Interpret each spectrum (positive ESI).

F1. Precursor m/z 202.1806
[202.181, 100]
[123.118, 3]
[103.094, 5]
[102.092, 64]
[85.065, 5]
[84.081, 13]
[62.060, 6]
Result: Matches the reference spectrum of 4-Hydroxy-1-(2-hydroxyethyl)-2,2,6,6-tetramethylpiperidine. Formula C11H23NO2, ion [M+H]+, structure C1(C)(C)CC(O)CC(C)(C)N1CCO. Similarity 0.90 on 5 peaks. Eluted at 80 s.
Peaks:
  62.060 = C2H8NO+
  84.081 = C5H10N+ tetrahydropyridinium (piperidine type)
  85.065 = C5H9O+
  102.092 = C5H12NO+
  123.118 = C9H15+ (loss of C2H9NO2)
  202.181 = C11H24NO2+ precursor

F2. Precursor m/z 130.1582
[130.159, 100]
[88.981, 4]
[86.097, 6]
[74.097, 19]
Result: Ion formula C8H20N+; adduct and structure open. Eluted at 321 s.
Peaks:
  74.097 = C4H12N+ (loss of C4H8)
  86.097 = C5H12N+ (loss of C3H8)
  130.159 = C8H20N+ precursor

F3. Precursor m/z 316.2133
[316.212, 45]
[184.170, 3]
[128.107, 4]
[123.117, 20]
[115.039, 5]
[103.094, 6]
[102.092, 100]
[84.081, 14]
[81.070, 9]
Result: C16H30NO5+; most likely C16H29NO5 as [M+H]+. No structure assigned. Eluted at 369 s.
Chance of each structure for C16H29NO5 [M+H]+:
  COC(=O)CCC(=O)OCCN1C(C)(C)CC(O)CC1(C)C (0.09)
  CC1(C)CC(OC(=O)CCCC(=O)O)CC(C)(C)N1CCO (in silico) (0.03)
  COC(=O)CCC(=O)OC1CC(C)(C)N(CCO)C(C)(C)C1 (in silico) (0.03)
  none of these (0.85)
Peaks:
  81.070 = C6H9+
  84.081 = C5H10N+
  102.092 = C5H12NO+
  115.039 = C5H7O3+
  123.117 = C9H15+
  316.212 = C16H30NO5+ precursor

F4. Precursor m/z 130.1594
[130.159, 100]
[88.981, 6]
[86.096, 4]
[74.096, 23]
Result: Ion formula C8H20N+; adduct and structure open. Eluted at 377 s.
Peaks:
  74.096 = C4H12N+ (loss of C4H8)
  86.096 = C5H12N+ (loss of C3H8)
  130.159 = C8H20N+ precursor

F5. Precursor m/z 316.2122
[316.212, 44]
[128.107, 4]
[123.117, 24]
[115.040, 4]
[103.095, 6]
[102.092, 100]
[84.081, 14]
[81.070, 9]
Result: C16H30NO5+; most likely C16H29NO5 as [M+H]+. No structure assigned. Class: Fatty Acyls. Eluted at 424 s.
Chance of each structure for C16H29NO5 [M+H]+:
  COC(=O)CCC(=O)OCCN1C(C)(C)CC(O)CC1(C)C (0.06)
  CC1(C)CC(OC(=O)CCCC(=O)O)CC(C)(C)N1CCO (in silico) (0.03)
  COC(=O)CCC(=O)OC1CC(C)(C)N(CCO)C(C)(C)C1 (in silico) (0.03)
  none of these (0.88)
Peaks:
  81.070 = C6H9+
  84.081 = C5H10N+
  102.092 = C5H12NO+
  123.117 = C9H15+
  128.107 = C7H14NO+
  316.212 = C16H30NO5+ precursor

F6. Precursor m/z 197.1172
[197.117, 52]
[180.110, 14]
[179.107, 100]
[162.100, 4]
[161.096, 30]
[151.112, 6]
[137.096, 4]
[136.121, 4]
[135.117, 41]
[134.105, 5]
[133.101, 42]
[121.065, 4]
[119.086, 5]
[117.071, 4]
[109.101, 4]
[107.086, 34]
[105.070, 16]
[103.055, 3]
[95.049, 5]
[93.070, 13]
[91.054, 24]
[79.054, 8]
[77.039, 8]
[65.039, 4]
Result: C11H16O3, seen as [M+H]+. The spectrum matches Loliolide, CC1(C)CC(O)CC2(C)OC(=O)C=C12 (MSI level 2). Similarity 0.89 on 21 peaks. Eluted at 517 s.
Peaks:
  79.054 = C6H7+
  91.054 = C7H7+
  93.070 = C7H9+
  95.049 = C6H7O+
  105.070 = C8H9+ (loss of C3H8O3)
  107.086 = C8H11+ (loss of C3H6O3)
  109.101 = C8H13+ (loss of C3H4O3)
  119.086 = C9H11+ (loss of C2H6O3)
  121.065 = C8H9O+ (loss of C3H8O2)
  133.101 = C10H13+ (loss of CH2O2 + H2O)
  135.117 = C10H15+ (loss of CH2O3)
  137.096 = C9H13O+ (loss of C2H4O2)
  151.112 = C10H15O+ (loss of CH2O2)
  161.096 = C11H13O+ (loss of 2 H2O)
  179.107 = C11H15O2+ (loss of H2O)
  197.117 = C11H17O3+ precursor

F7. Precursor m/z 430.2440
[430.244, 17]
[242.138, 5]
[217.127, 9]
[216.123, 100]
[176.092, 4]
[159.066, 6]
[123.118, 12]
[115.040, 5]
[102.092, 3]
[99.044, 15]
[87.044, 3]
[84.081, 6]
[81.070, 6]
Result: Ion formula C21H36NO8+; adduct and structure open. Eluted at 524 s.
Peaks:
  81.070 = C6H9+
  84.081 = C5H10N+
  99.044 = C5H7O2+
  115.040 = C5H7O3+
  123.118 = C9H15+
  159.066 = C7H11O4+
  176.092 = C7H14NO4+
  216.123 = C10H18NO4+
  242.138 = C12H20NO4+
  430.244 = C21H36NO8+ precursor

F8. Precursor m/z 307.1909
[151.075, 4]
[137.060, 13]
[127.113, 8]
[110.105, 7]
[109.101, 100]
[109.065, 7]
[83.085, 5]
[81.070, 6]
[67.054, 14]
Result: C18H27O4+; most likely C18H26O4 as [M+H]+. No structure assigned. Eluted at 646 s.
Peaks:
  67.054 = C5H7+
  81.070 = C6H9+
  83.085 = C6H11+
  109.065 = C7H9O+
  109.101 = C8H13+
  127.113 = C8H15O+
  137.060 = C8H9O2+
  151.075 = C9H11O2+

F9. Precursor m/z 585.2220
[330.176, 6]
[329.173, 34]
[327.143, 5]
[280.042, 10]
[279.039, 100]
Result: No confident match or formula. Eluted at 650 s.

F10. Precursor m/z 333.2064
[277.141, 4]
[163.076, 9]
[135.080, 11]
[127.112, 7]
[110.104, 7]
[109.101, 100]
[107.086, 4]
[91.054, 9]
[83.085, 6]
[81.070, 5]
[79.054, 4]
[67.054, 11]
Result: Ion formula C20H29O4+; adduct and structure open. Eluted at 719 s.
Peaks:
  67.054 = C5H7+
  79.054 = C6H7+
  81.070 = C6H9+
  83.085 = C6H11+
  91.054 = C7H7+
  109.101 = C8H13+
  127.112 = C8H15O+
  135.080 = C9H11O+
  163.076 = C10H11O2+

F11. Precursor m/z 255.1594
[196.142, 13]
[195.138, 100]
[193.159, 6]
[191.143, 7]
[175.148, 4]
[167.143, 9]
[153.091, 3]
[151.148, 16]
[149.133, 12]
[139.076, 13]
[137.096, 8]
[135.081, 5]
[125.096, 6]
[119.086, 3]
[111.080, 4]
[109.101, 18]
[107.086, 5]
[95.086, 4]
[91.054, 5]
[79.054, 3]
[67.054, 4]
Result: Ion formula C14H23O4+; adduct and structure open. Eluted at 733 s.
Peaks:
  67.054 = C5H7+
  91.054 = C7H7+
  95.086 = C7H11+
  107.086 = C8H11+
  109.101 = C8H13+
  125.096 = C8H13O+
  135.081 = C9H11O+
  137.096 = C9H13O+
  139.076 = C8H11O2+
  149.133 = C11H17+
  151.148 = C11H19+
  167.143 = C11H19O+ (loss of C3H4O3)
  191.143 = C13H19O+ (loss of CH2O2 + H2O)
  193.159 = C13H21O+ (loss of CH2O3)
  195.138 = C12H19O2+ (loss of C2H4O2)

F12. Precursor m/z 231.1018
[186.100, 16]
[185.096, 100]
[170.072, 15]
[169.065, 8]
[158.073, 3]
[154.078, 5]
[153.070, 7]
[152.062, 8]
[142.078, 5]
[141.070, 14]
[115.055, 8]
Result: C14H15O3+; most likely C14H14O3 as [M+H]+. No structure assigned. Eluted at 740 s.
Peaks:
  115.055 = C9H7+
  141.070 = C11H9+ (loss of C3H6O3)
  153.070 = C12H9+ (loss of C2H6O3)
  169.065 = C12H9O+ (loss of C2H6O2)
  170.072 = C12H10O+•
  185.096 = C13H13O+ (loss of CH2O2)

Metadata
Source: Pseudo-nitzschia multistriata
Instrument: Bruker Daltonics maXis series
Preparation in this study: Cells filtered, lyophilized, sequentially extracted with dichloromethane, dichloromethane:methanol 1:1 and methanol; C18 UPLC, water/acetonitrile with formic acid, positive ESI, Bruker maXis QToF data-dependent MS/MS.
Medium: artificial sea water
Material: cell pellet endo-metabolites
Title: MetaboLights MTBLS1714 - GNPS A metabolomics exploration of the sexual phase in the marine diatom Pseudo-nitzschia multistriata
